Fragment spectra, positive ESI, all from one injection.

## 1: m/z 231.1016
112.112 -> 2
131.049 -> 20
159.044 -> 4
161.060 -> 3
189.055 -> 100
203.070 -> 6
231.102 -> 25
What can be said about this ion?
The ion is C14H15O3+. Class: Coumarins and derivatives. It comes off at 6.4 min.
Annotated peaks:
131.049 C9H7O+
189.055 C11H9O3+ (loss of C3H6)
203.070 C12H11O3+ (loss of C2H4)
231.102 C14H15O3+ precursor

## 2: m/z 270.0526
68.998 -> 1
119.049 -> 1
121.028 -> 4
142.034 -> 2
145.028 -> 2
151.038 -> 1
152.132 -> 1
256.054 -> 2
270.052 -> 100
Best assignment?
Not annotated. It comes off at 6.6 min.

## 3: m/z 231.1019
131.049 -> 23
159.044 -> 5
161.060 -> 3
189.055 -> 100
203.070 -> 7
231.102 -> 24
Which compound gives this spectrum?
The ion is C14H15O3+. Class: Coumarins and derivatives. It comes off at 6.6 min.
Annotated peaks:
131.049 C9H7O+
159.044 C10H7O2+ (loss of C4H8O)
189.055 C11H9O3+ (loss of C3H6)
203.070 C12H11O3+ (loss of C2H4)
231.102 C14H15O3+ precursor

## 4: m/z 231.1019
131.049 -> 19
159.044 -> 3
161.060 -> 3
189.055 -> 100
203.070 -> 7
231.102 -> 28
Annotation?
The ion is C14H15O3+. Class: Coumarins and derivatives. It comes off at 6.9 min.
Annotated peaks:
131.049 C9H7O+
189.055 C11H9O3+ (loss of C3H6)
203.070 C12H11O3+ (loss of C2H4)
231.102 C14H15O3+ precursor

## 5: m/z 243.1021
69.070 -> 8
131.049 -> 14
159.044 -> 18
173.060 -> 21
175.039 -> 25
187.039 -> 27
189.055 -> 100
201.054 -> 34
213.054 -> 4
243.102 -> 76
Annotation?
The ion is C15H15O3+. Class: Coumarins and derivatives. It comes off at 7.9 min.
Annotated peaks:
69.070 C5H9+
131.049 C9H7O+
159.044 C10H7O2+ (loss of C5H8O)
173.060 C11H9O2+ (loss of C4H6O)
175.039 C10H7O3+ (loss of C5H8)
187.039 C11H7O3+ (loss of C4H8)
189.055 C11H9O3+ (loss of C4H6)
201.054 C12H9O3+ (loss of C3H6)
213.054 C13H9O3+ (loss of C2H6)
243.102 C15H15O3+ precursor

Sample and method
Mass spectrometer: Q Exactive
Preparation in this study: Natural product library plates analysed by LC-MS/MS, Q Exactive, positive ionisation mode.
Study design: A library of natural product samples arranged in multi-well plates was profiled by LC-MS/MS in positive mode on a Q Exactive for GNPS spectral library building. No treatment comparison is designed.
Material: natural product library plate
Method: Q Exactive, positive mode
Dataset: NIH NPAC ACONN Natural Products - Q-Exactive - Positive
Tags: Natural Products
Repository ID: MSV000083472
